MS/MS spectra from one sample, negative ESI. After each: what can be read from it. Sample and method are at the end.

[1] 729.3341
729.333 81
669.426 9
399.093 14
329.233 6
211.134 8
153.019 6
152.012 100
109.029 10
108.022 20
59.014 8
Fragments: 399.093 C17H19O11-, 109.029 C6H5O2-. Best formula C35H54O16 as [M-H]-; not identified further. Energy setting: 27.5.

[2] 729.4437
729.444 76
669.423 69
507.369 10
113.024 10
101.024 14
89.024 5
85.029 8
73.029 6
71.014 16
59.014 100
Ion formula C38H65O13-; adduct and structure open. Estimated probability 0.97. Energy setting: 27.5.

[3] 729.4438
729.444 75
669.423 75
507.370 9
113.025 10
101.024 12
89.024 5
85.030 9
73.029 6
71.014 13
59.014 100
Assigned ions: 669.423 C36H61O11-, 71.014 C3H3O2-, 59.014 C2H3O2-. Ion formula C38H65O13-; adduct and structure open. Estimated probability 0.97. Energy setting: 27.5.

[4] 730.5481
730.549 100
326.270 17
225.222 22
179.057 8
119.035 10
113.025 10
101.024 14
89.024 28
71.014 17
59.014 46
Fragments: 225.222 C15H29O-, 89.024 C3H5O3-, 59.014 C2H3O2-. C40H76NO10-; most likely C40H77NO10 as [M-H]-. No structure assigned. Class: Sphingolipids. Estimated probability 0.94. Energy setting: 27.5.

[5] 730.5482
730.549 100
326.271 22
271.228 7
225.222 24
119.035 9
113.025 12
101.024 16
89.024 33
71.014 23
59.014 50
Main product ions: 89.024 C3H5O3-, 59.014 C2H3O2-. C40H76NO10-; most likely C40H77NO10 as [M-H]-. No structure assigned. Class: Sphingolipids. Estimated probability 0.94. Energy setting: 27.5.

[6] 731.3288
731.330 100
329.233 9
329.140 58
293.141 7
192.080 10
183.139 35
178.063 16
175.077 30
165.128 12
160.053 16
Assigned ions: 329.233 C18H33O5-, 329.140 C19H21O5-, 293.141 C16H21O5-, 183.139 C11H19O2-, 175.077 C11H11O2-, 165.128 C11H17O-. C38H51O14-; most likely C38H52O14 as [M-H]-. No structure assigned. Class: Lignan glycosides. Estimated probability 0.91. Energy setting: 27.5.

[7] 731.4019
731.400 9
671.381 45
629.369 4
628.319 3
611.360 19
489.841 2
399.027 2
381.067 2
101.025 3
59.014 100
Fragment formulas: 671.381 C38H55O10-, 59.014 C2H3O2-. Ion formula C40H59O12-; adduct and structure open. Estimated probability 0.99. Energy setting: 27.5.

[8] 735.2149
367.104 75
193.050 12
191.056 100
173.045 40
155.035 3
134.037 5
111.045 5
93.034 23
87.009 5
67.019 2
Fragment formulas: 367.104 C17H19O9-, 193.050 C10H9O4-, 191.056 C7H11O6-, 173.045 C7H9O5-, 111.045 C6H7O2-, 93.034 C6H5O-. Ion formula C34H39O18-; adduct and structure open. Class: Organooxygen compounds. Estimated probability 1.00. Energy setting: 27.5.

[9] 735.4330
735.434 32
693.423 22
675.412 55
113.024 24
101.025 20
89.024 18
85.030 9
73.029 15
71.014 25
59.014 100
Ion formula C40H63O12-; adduct and structure open. Estimated probability 0.96. Energy setting: 27.5.

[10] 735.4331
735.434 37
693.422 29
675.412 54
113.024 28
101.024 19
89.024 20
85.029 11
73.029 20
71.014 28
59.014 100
Ion formula C40H63O12-; adduct and structure open. Estimated probability 0.96. Energy setting: 27.5.

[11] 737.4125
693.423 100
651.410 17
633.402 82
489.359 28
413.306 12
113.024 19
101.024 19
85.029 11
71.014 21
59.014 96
Ion formula C39H61O13-; adduct and structure open. Estimated probability 0.94. Energy setting: 27.5.

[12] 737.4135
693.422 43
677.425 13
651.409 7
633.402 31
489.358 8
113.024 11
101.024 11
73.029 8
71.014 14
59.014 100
Ion formula C39H61O13-; adduct and structure open. Estimated probability 0.94. Energy setting: 27.5.

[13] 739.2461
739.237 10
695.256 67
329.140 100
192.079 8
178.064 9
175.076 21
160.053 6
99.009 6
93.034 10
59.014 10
C34H43O18-; most likely C34H44O18 as [M-H]-. No structure assigned. Estimated probability 0.99. Energy setting: 27.5.

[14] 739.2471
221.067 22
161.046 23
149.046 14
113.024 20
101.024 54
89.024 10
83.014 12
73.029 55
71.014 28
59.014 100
Ion formula C34H43O18-; adduct and structure open. Estimated probability 0.93. Energy setting: 27.5.

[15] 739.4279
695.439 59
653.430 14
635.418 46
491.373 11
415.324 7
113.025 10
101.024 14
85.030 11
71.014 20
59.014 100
Ion formula C39H63O13-; adduct and structure open. Estimated probability 0.97. Energy setting: 27.5.

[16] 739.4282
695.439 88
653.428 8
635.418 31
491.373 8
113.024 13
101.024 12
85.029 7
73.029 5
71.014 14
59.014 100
Ion formula C39H63O13-; adduct and structure open. Estimated probability 0.97. Energy setting: 27.5.

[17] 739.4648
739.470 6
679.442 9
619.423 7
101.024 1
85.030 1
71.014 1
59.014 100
Main product ions: 679.442 C38H63O10-, 619.423 C36H59O8-, 59.014 C2H3O2-. Ion formula C40H67O12-; adduct and structure open. Estimated probability 0.95. Energy setting: 27.5.

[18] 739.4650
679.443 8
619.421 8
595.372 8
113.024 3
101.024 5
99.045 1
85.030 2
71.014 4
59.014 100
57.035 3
Ion formula C40H67O12-; adduct and structure open. Estimated probability 0.95. Energy setting: 27.5.

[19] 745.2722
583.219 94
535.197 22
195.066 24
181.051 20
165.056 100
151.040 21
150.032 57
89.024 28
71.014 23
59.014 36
Fragments: 583.219 C31H35O11-, 165.056 C9H9O3-, 59.014 C2H3O2-. C37H45O16-; most likely C37H46O16 as [M-H]-. No structure assigned. Class: Lignan glycosides. Estimated probability 0.96. Energy setting: 27.5.

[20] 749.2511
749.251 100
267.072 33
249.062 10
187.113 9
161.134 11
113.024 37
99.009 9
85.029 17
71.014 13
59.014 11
Fragment formulas: 267.072 C9H15O9-, 113.024 C5H5O3-, 85.029 C4H5O2-, 71.014 C3H3O2-. The ion is best explained as C32H45O20-. Energy setting: 27.5.

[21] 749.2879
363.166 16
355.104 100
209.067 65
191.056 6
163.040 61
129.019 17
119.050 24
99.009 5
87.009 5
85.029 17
Precursor ion composition C33H49O19-; no structure assigned. Energy setting: 27.5.

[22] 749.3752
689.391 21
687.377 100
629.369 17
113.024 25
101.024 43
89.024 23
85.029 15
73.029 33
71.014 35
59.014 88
Ion formula C39H57O14-; adduct and structure open. Estimated probability 0.90. Energy setting: 27.5.

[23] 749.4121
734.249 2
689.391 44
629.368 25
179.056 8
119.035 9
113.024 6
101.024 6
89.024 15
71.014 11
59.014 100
Peaks explained: 689.391 C38H57O11-, 89.024 C3H5O3-, 71.014 C3H3O2-, 59.014 C2H3O2-. Ion formula C40H61O13-; adduct and structure open. Estimated probability 0.98. Energy setting: 27.5.

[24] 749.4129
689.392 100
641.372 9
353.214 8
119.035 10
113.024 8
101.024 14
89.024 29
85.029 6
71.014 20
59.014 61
Ion formula C40H61O13-; adduct and structure open. Estimated probability 0.98. Energy setting: 27.5.

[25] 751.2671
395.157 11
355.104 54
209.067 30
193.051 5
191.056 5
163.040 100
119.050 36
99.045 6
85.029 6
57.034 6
Level 4: C32H47O20-. Energy setting: 27.5.

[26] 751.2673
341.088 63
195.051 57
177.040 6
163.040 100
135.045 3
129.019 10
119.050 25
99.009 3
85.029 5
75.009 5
Level 4: C32H47O20-. Energy setting: 27.5.

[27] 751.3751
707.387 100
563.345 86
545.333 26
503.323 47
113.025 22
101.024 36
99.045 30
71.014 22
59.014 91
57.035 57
Best ion formula, uncertain: C35H59O17-. Estimated probability 0.81. Energy setting: 27.5.

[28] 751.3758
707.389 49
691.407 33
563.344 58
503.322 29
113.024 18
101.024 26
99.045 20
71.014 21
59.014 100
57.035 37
Best ion formula, uncertain: C35H59O17-. Estimated probability 0.81. Energy setting: 27.5.

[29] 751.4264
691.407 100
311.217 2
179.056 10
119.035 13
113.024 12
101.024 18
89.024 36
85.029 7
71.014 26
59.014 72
Ion formula C40H63O13-; adduct and structure open. Estimated probability 0.99. Energy setting: 27.5.

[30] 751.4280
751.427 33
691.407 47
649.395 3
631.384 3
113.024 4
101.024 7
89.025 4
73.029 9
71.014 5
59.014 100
Ion formula C40H63O13-; adduct and structure open. Estimated probability 0.99. Energy setting: 27.5.

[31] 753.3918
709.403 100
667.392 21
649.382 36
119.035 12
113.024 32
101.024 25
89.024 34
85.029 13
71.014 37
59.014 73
Peaks explained: 709.403 C34H61O15-, 649.382 C32H57O13-, 71.014 C3H3O2-, 59.014 C2H3O2-. C35H61O17-; most likely C35H62O17 as [M-H]-. No structure assigned. Estimated probability 0.91. Energy setting: 27.5.

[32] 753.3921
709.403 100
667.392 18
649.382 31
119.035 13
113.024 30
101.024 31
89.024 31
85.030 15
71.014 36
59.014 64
Assigned ions: 709.403 C34H61O15-, 59.014 C2H3O2-. C35H61O17-; most likely C35H62O17 as [M-H]-. No structure assigned. Estimated probability 0.92. Energy setting: 27.5.

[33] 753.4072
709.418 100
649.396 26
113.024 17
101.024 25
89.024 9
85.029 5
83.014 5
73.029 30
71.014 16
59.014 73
Fragment formulas: 709.418 C38H61O12-, 649.396 C36H57O10-, 73.029 C3H5O2-, 59.014 C2H3O2-. C39H61O14-; most likely C39H62O14 as [M-H]-. No structure assigned. Class: Steroids and steroid derivatives. Estimated probability 0.98. Energy setting: 27.5.

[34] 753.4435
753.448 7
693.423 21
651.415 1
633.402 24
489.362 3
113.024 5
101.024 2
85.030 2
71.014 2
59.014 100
Ion formula C40H65O13-; adduct and structure open. Estimated probability 0.94. Energy setting: 27.5.

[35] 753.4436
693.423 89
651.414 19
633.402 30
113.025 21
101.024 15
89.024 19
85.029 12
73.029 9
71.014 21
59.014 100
Ion formula C40H65O13-; adduct and structure open. Estimated probability 0.94. Energy setting: 27.5.

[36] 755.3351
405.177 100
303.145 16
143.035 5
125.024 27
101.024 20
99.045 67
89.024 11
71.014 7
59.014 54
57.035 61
Assigned ions: 405.177 C18H29O10-, 99.045 C5H7O2-. Best ion formula, uncertain: C33H55O19-. Estimated probability 0.73. Energy setting: 27.5.

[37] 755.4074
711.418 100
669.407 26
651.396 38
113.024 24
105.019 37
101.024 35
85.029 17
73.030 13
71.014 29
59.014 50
C35H63O17-; most likely C35H64O17 as [M-H]-. No structure assigned. Estimated probability 0.90. Energy setting: 27.5.

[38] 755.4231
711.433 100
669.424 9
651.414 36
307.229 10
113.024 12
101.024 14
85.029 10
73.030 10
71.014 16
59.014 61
Main product ions: 711.433 C38H63O12-, 651.414 C36H59O10-, 59.014 C2H3O2-. C39H63O14-; most likely C39H64O14 as [M-H]-. No structure assigned. Estimated probability 0.96. Energy setting: 27.5.

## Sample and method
Study organism: Astragalus membranaceus
Acquired on: Q Exactive
Title: Reference metabolome of Astragalus membranaceus, several tissues, redundant spectra removed
